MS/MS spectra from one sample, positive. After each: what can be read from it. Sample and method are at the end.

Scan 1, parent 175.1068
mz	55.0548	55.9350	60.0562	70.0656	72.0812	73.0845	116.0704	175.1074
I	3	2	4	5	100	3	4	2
Likely formula C7H14N2O3 ([M+H]+, ion C7H15N2O3+). Likely class: Carboxylic acids and derivatives. RT = 2.7 min Energy setting: 30.
Chance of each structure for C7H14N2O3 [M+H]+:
val-gly, CC(C)C(N)C(=O)NCC(=O)O, p=0.27
Gly-Val, CC(C)C(NC(=O)CN)C(=O)O, p=0.14
other, p=0.59
Fragment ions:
70.0656: C4H8N+
72.0812: C4H10N+
175.1074: C7H15N2O3+ (precursor)

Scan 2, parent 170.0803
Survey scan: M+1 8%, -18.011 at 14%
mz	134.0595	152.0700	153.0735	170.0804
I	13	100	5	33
[M+H]+ of C8H11NO3: pyridoxine, Cc1ncc(CO)c(CO)c1O. Likely class: Pyridines and derivatives. RT = 3.2 min Energy setting: 30.
Chance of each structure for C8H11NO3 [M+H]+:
pyridoxine, Cc1ncc(CO)c(CO)c1O, p=0.90
other, p=0.10
Fragment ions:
134.0595: C8H8NO+ (2 H2O lost)
152.0700: C8H10NO2+ (H2O lost)
170.0804: C8H12NO3+ (precursor)

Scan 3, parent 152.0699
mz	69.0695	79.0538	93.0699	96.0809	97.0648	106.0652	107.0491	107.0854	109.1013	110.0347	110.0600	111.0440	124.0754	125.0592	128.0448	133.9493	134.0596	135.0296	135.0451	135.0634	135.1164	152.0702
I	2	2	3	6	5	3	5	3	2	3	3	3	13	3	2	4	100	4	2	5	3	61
Ion formula C8H10NO2+; adduct and structure open. RT = 3.2 min Energy setting: 30.
Fragment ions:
96.0809: C6H10N+ (C2O2 lost)
97.0648: C6H9O+ (C2HNO lost)
107.0491: C7H7O+ (CH3NO lost)
124.0754: C7H10NO+ (CO lost)
134.0596: C8H8NO+ (H2O lost)
152.0702: C8H10NO2+ (precursor)

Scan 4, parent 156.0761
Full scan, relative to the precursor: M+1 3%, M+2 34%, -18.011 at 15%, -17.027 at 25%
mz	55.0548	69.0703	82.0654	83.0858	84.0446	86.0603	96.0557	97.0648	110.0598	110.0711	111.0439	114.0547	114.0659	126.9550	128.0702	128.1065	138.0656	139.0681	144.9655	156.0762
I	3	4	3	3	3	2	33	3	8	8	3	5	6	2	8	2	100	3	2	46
Likely formula C6H9N3O2 ([M+H]+, ion C6H10N3O2+). RT = 3.3 min Energy setting: 30.
Chance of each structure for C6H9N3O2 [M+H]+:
3-(2-amino-1H-imidazol-5-yl)propanoic acid, Nc1ncc(CCC(=O)O)[nH]1, p=0.22
other, p=0.78
Fragment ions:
96.0557: C4H6N3+ (C2H4O2 lost)
110.0711: C5H8N3+ (CH2O2 lost)
114.0547: C5H8NO2+ (CH2N2 lost)
114.0659: C4H8N3O+ (C2H2O lost)
138.0656: C6H8N3O+ (H2O lost)
156.0762: C6H10N3O2+ (precursor)

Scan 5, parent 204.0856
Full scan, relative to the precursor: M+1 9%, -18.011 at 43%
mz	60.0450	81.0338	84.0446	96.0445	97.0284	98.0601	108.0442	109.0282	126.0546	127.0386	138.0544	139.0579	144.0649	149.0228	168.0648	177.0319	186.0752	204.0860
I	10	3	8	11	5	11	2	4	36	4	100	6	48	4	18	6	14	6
Ion formula C8H14NO5+; adduct and structure open. RT = 3.5 min Energy setting: 30.
Fragment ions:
60.0450: C2H6NO+
84.0446: C4H6NO+
96.0445: C5H6NO+
97.0284: C5H5O2+
98.0601: C5H8NO+
126.0546: C6H8NO2+ (C2H6O3 lost)
127.0386: C6H7O3+ (C2H7NO2 lost)
138.0544: C7H8NO2+ (CH6O3 lost)
144.0649: C6H10NO3+ (C2H4O2 lost)
168.0648: C8H10NO3+ (2 H2O lost)
186.0752: C8H12NO4+ (H2O lost)
204.0860: C8H14NO5+ (precursor)

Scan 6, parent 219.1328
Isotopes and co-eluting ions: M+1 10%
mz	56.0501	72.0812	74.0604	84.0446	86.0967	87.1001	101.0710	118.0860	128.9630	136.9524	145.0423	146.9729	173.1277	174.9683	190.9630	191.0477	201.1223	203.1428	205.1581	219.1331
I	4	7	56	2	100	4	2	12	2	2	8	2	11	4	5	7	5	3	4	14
Likely formula C9H18N2O4 ([M+H]+, ion C9H19N2O4+). RT = 3.5 min Energy setting: 30.
Chance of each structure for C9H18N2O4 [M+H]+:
Leu-Ser, CC(C)CC(N)C(=O)NC(CO)C(=O)O, p=0.14
isoleucylserine, CCC(C)C(N)C(=O)NC(CO)C(=O)O, p=0.07
other, p=0.79
Fragment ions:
56.0501: C3H6N+
72.0812: C4H10N+
74.0604: C3H8NO+
86.0967: C5H12N+
118.0860: C5H12NO2+
173.1277: C8H17N2O2+ (CH2O2 lost)
201.1223: C9H17N2O3+ (H2O lost)
219.1331: C9H19N2O4+ (precursor)

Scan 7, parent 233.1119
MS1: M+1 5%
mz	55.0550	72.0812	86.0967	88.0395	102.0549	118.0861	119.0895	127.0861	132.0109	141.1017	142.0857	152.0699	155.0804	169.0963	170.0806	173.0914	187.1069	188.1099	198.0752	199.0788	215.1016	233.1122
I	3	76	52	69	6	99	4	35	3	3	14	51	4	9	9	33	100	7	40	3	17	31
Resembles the [M+H]+ spectrum of aspartylleucine (CC(C)CC(NC(=O)C(N)CC(=O)O)C(=O)O, m/z 247.1288); the precursor differs by -CH2. (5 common, 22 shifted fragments) Formula C9H16N2O5, [M+H]+. Likely change: one CH2 fewer (demethylated form or lower homolog). The link is tentative. RT = 3.6 min Energy setting: 30.
Fragment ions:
55.0550: C4H7+
72.0812: C4H10N+
86.0967: C5H12N+
88.0395: C3H6NO2+
102.0549: C4H8NO2+
118.0861: C5H12NO2+
127.0861: C6H11N2O+
141.1017: C7H13N2O+ (C2H4O4 lost)
142.0857: C7H12NO2+ (C2H5NO3 lost)
152.0699: C8H10NO2+ (CH7NO3 lost)
155.0804: C7H11N2O2+ (C2H6O3 lost)
169.0963: C8H13N2O2+ (CH2O2 + H2O lost)
170.0806: C8H12NO3+ (CH5NO2 lost)
173.0914: C7H13N2O3+ (C2H4O2 lost)
187.1069: C8H15N2O3+ (CH2O2 lost)
198.0752: C9H12NO4+ (H2O + NH3 lost)
215.1016: C9H15N2O4+ (H2O lost)
233.1122: C9H17N2O5+ (precursor)

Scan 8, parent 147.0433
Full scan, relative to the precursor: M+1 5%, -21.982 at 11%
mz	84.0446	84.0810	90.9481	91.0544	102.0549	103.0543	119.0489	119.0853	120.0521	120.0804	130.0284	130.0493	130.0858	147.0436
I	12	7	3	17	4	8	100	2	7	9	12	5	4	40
Ion formula C9H7O2+; adduct and structure open. May be an in-source fragment. RT = 3.7 min Energy setting: 30.
Fragment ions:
91.0544: C7H7+ (C2O2 lost)
103.0543: C8H7+ (CO2 lost)
119.0489: C8H7O+ (CO lost)
147.0436: C9H7O2+ (precursor)

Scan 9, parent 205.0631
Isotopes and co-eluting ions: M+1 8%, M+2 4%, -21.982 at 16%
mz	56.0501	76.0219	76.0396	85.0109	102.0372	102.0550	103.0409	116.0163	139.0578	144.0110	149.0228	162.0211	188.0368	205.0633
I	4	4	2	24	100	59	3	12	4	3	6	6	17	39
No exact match. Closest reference: Cys-gly, NC(CS)C(O)=NCC(=O)O ([M+H]+ 179.0485), shifted by +26.0157 (+C2H2). (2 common, 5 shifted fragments) Formula C7H12N2O3S, [M+H]+. Probably C2H2 more (two carbons and a double bond); the site is not known. Treat the relationship as a lead only. RT = 4.2 min Energy setting: 30.
Fragment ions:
76.0219: C2H6NS+
76.0396: C2H6NO2+
85.0109: C4H5S+
102.0372: C4H8NS+
102.0550: C4H8NO2+
116.0163: C4H6NOS+ (C3H7NO2 lost)
144.0110: C5H6NO2S+ (C2H7NO lost)
162.0211: C5H8NO3S+ (C2H5N lost)
188.0368: C7H10NO3S+ (NH3 lost)
205.0633: C7H13N2O3S+ (precursor)

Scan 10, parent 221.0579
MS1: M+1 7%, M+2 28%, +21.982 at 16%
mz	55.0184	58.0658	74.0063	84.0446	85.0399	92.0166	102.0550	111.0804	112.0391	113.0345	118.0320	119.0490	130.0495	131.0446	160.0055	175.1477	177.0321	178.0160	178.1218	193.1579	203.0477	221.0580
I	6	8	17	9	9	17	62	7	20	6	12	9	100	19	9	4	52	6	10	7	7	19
Best ion formula, uncertain: C7H13N2O4S+. RT = 4.2 min Energy setting: 30.
Fragment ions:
55.0184: C3H3O+
58.0658: C3H8N+
74.0063: C2H4NS+
84.0446: C4H6NO+
85.0399: C3H5N2O+
92.0166: C2H6NOS+
102.0550: C4H8NO2+
111.0804: C7H11O+
112.0391: C5H6NO2+
113.0345: C4H5N2O2+
118.0320: C4H8NOS+
130.0495: C5H8NO3+ (C2H5NOS lost)
131.0446: C4H7N2O3+ (C3H6OS lost)
160.0055: C5H6NO3S+ (C2H7NO lost)
177.0321: C5H9N2O3S+ (C2H4O lost)
178.0160: C5H8NO4S+ (C2H5N lost)
203.0477: C7H11N2O3S+ (H2O lost)
221.0580: C7H13N2O4S+ (precursor)

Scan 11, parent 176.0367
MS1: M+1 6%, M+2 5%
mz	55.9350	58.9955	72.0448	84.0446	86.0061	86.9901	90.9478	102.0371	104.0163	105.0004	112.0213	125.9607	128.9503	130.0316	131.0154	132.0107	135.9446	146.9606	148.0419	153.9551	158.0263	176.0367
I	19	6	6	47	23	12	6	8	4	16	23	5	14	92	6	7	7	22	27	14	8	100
Ion formula C6H10NO3S+; adduct and structure open. Likely class: Carboxylic acids and derivatives. RT = 4.4 min Energy setting: 30.
Chance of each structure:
2-acetyl-1,3-thiazolidine-4-carboxylic acid, CC(=O)C1NC(C(=O)O)CS1 as [M+H]+, p=0.35
2-(1,2-dihydroxyethyl)-1,3-thiazolidine-4-carboxylic acid, O=C(O)C1CSC(C(O)CO)N1 as [M+H-H2O]+, p=0.04
O=CCC1NC(C(=O)O)CS1 as [M+H]+ (in silico), p=0.03
other, p=0.58
Fragment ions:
58.9955: C2H3S+
72.0448: C3H6NO+
84.0446: C4H6NO+ (C2H4O2S lost)
86.0061: C3H4NS+ (C3H6O3 lost)
86.9901: C3H3OS+ (C3H7NO2 lost)
102.0371: C4H8NS+ (C2H2O3 lost)
104.0163: C3H6NOS+ (C3H4O2 lost)
105.0004: C3H5O2S+ (C3H5NO lost)
112.0213: C5H6NS+ (CH2O2 + H2O lost)
130.0316: C5H8NOS+ (CH2O2 lost)
131.0154: C5H7O2S+ (CH3NO lost)
132.0107: C4H6NO2S+ (C2H4O lost)
148.0419: C5H10NO2S+ (CO lost)
158.0263: C6H8NO2S+ (H2O lost)
176.0367: C6H10NO3S+ (precursor)

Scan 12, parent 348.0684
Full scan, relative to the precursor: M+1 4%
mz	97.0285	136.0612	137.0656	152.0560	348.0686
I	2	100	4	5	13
adenosine 5'-monophosphate, C10H14N5O7P, [M+H]+, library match (level 2). SMILES Nc1ncnc2c1ncn2C1OC(COP(=O)(O)O)C(O)C1O The isomer 3'-AMP (Nc1ncnc2c1ncn2C1OC(CO)C(OP(=O)(O)O)C1O) fits about as well. RT = 4.6 min Energy setting: 30.
Fragment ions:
97.0285: C5H5O2+
348.0686: C10H15N5O7P+ (precursor)

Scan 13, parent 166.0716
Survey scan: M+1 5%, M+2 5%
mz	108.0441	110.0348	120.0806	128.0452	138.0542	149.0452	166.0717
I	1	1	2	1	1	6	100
Likely formula C6H7N5O ([M+H]+, ion C6H8N5O+). Likely class: Imidazopyrimidines. RT = 4.9 min Energy setting: 30.
Chance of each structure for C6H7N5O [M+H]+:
1-Methylguanine, Cn1c(N)nc2nc[nH]c2c1=O, p=0.22
2-(methylamino)-1,7-dihydropurin-6-one, CNc1nc2nc[nH]c2c(=O)[nH]1, p=0.08
Cn1c(=O)[nH]c2[nH]cnc2c1=N, p=0.03
other, p=0.67
Fragment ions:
110.0348: C4H4N3O+ (C2H4N2 lost)
149.0452: C6H5N4O+ (NH3 lost)
166.0717: C6H8N5O+ (precursor)

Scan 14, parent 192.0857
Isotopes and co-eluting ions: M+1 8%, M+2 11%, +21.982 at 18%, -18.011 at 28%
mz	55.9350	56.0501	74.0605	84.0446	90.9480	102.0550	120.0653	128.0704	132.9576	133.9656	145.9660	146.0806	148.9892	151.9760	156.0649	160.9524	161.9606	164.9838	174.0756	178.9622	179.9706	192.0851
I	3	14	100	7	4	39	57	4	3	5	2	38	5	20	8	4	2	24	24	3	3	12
Likely formula C7H13NO5 ([M+H]+, ion C7H14NO5+). Likely class: Carboxylic acids and derivatives. RT = 5.0 min Energy setting: 30.
Chance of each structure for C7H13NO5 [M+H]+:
N-lactoylthreonine, CC(O)C(=O)NC(C(=O)O)C(C)O, p=0.17
other, p=0.83
Fragment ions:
56.0501: C3H6N+
74.0605: C3H8NO+
84.0446: C4H6NO+
102.0550: C4H8NO2+ (C3H6O3 lost)
120.0653: C4H10NO3+ (C3H4O2 lost)
146.0806: C6H12NO3+ (CH2O2 lost)
156.0649: C7H10NO3+ (2 H2O lost)
174.0756: C7H12NO4+ (H2O lost)
192.0851: C7H14NO5+ (precursor)

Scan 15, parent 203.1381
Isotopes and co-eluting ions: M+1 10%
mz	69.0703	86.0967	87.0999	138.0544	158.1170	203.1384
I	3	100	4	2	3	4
Ion formula C9H19N2O3+; adduct and structure open. Likely class: Carboxylic acids and derivatives. RT = 6.0 min Energy setting: 30.
Fragment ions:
86.0967: C5H12N+
203.1384: C9H19N2O3+ (precursor)

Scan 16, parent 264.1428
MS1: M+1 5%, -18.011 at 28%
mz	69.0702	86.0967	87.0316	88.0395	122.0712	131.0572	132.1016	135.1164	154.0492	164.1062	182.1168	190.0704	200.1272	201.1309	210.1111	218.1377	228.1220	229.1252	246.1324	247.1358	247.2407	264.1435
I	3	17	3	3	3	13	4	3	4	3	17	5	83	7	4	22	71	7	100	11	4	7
Likely formula C11H21NO6 ([M+H]+, ion C11H22NO6+). Likely class: Carboxylic acids and derivatives. RT = 6.0 min Energy setting: 30.
Chance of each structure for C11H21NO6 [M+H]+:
CC(C)CC(NCC(=O)C(O)C(O)CO)C(=O)O, p=0.19
CC(C)CC(NCC1(O)OCC(O)C1O)C(=O)O (in silico), p=0.11
CCC(C)C(NCC(=O)C(O)C(O)CO)C(=O)O, p=0.04
other, p=0.66
Fragment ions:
86.0967: C5H12N+
132.1016: C6H14NO2+
182.1168: C10H16NO2+ (CH6O4 lost)
190.0704: C7H12NO5+ (C4H10O lost)
200.1272: C10H18NO3+ (CH2O2 + H2O lost)
218.1377: C10H20NO4+ (CH2O2 lost)
228.1220: C11H18NO4+ (2 H2O lost)
246.1324: C11H20NO5+ (H2O lost)
264.1435: C11H22NO6+ (precursor)

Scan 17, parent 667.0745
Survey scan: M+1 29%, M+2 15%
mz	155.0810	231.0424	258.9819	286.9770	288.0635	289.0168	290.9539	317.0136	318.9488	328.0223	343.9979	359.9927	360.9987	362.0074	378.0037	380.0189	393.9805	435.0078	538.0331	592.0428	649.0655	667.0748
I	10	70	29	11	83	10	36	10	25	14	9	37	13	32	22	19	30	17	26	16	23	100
C17H21F2N6O20+ fits the precursor and fragments; [M+H]+ of C17H20F2N6O20. Structure not assigned. RT = 6.1 min Energy setting: 30.
Fragment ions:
155.0810: C7H11N2O2+
288.0635: C7H12F2N3O7+
290.9539: C4HF2N2O11+
318.9488: C5HF2N2O12+
592.0428: C15H16F2N5O18+ (C2H5NO2 lost)
649.0655: C17H19F2N6O19+ (H2O lost)
667.0748: C17H21F2N6O20+ (precursor)

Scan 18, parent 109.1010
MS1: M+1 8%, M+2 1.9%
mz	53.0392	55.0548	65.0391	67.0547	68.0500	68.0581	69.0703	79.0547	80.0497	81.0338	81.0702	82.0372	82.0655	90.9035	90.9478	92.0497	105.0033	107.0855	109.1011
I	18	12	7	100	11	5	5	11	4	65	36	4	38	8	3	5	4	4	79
Ion formula C8H13+; adduct and structure open. RT = 6.5 min Energy setting: 30.
Fragment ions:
53.0392: C4H5+ (C4H8 lost)
55.0548: C4H7+ (C4H6 lost)
65.0391: C5H5+ (C3H8 lost)
67.0547: C5H7+ (C3H6 lost)
69.0703: C5H9+ (C3H4 lost)
79.0547: C6H7+ (C2H6 lost)
81.0702: C6H9+ (C2H4 lost)
109.1011: C8H13+ (precursor)

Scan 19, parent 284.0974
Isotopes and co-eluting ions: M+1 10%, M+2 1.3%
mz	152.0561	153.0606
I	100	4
Likely formula C10H13N5O5 ([M+H]+, ion C10H14N5O5+). RT = 6.7 min Energy setting: 30.
Chance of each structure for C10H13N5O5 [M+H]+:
Guanosine, Nc1nc2c(ncn2C2OC(CO)C(O)C2O)c(=O)[nH]1, p=0.13
Nc1c2ncn(C3OC(CO)C(O)C3O)c2nc[n+]1[O-], p=0.05
other, p=0.82
Fragment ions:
152.0561: C5H6N5O+

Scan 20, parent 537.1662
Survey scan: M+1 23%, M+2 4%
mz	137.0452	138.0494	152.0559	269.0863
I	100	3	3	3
Ion formula C20H25N8O10+; adduct and structure open. RT = 8.0 min Energy setting: 30.
Chance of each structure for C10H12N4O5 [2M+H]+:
Inosine, O=c1nc[nH]c2c1ncn2C1OC(CO)C(O)C1O, p=0.30
Allopurinol riboside, OCC1OC(n2ncc3c(O)ncnc32)C(O)C1O, p=0.05
other, p=0.65

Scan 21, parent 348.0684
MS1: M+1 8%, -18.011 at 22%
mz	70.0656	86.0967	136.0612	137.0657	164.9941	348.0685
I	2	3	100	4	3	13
Neutral formula C10H14N5O7P ([M+H]+); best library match adenosine 5'-monophosphate, SMILES O(CC1OC(n2cnc3c(N)ncnc32)C(O)C1O)P(=O)(O)O. The isomer 3'-AMP (Nc1ncnc2c1ncn2C1OC(CO)C(OP(=O)(O)O)C1O) fits about as well. RT = 8.0 min Energy setting: 30.

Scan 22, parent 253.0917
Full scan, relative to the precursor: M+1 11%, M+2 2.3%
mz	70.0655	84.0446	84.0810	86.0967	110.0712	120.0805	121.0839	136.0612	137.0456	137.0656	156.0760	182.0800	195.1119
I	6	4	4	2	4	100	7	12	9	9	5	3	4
Likely formula C10H12N4O4 ([M+H]+, ion C10H13N4O4+). RT = 8.0 min Energy setting: 30.
Chance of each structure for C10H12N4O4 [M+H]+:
Deoxyinosine, O=c1[nH]cnc2c1ncn2C1CC(O)C(CO)O1, p=0.30
other, p=0.70
Fragment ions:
70.0655: C4H8N+
120.0805: C8H10N+
136.0612: C4H10NO4+
137.0456: C5H5N4O+
156.0760: C6H10N3O2+ (C4H3NO2 lost)

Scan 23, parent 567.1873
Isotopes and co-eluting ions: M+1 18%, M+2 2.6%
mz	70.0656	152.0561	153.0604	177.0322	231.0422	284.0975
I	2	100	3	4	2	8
Ion formula C20H27N10O10+; adduct and structure open. RT = 8.0 min Energy setting: 30.
Chance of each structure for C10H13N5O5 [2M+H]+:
Guanosine, Nc1nc2c(ncn2C2OC(CO)C(O)C2O)c(=O)[nH]1, p=0.26
Crotonoside, Nc1nc(O)nc2c1ncn2C1OC(CO)C(O)C1O, p=0.05
9-pentofuranosyl-9H-purin-6-amine 1-oxide, N=c1c2ncn(C3OC(CO)C(O)C3O)c2ncn1O, p=0.04
other, p=0.65
Fragment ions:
284.0975: C9H18NO9+

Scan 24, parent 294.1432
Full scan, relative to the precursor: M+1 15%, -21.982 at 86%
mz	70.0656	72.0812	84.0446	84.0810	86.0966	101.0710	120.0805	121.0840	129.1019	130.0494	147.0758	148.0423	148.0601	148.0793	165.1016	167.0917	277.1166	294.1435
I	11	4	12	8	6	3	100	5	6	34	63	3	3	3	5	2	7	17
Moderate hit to Phe-Gln, NC(=O)CCC(NC(=O)C(N)Cc1ccccc1)C(=O)O; C14H19N3O4 as [M+H]+. The formula is firmer than the structure. RT = 8.1 min Energy setting: 30.
Fragment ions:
84.0446: C4H6NO+
84.0810: C5H10N+
86.0966: C5H12N+
101.0710: C4H9N2O+
120.0805: C8H10N+
129.1019: C6H13N2O+
130.0494: C5H8NO3+
147.0758: C5H11N2O3+
165.1016: C9H13N2O+
294.1435: C14H20N3O4+ (precursor)

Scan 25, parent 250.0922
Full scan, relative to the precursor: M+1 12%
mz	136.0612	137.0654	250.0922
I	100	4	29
Ion formula C10H12N5O3+; adduct and structure open. RT = 8.1 min Energy setting: 30.
Chance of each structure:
Adenosine, Nc1ncnc2c1ncn2C1OC(CO)C(O)C1O as [M+H-H2O]+, p=0.30
Nc1ncnc2c1ncn2C1OC(CO)=CC1O as [M+H]+, p=0.07
5-(6-aminopurin-9-yl)-3-hydroxyoxolane-2-carbaldehyde, Nc1ncnc2c1ncn2C1CC(O)C(C=O)O1 as [M+H]+, p=0.05
other, p=0.58
Fragment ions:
136.0612: C5H6N5+
250.0922: C10H12N5O3+ (precursor)

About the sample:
Source: Homo sapiens
Sample: strain: RKO; time: 72 h pyruvate deprivation; material: colorectal cancer cells; treatment: nicotinamide 10 mM for 6 h, then pyruvate deprivation; method: positive mode, HSS T3 reversed phase; genotype: wild-type
Data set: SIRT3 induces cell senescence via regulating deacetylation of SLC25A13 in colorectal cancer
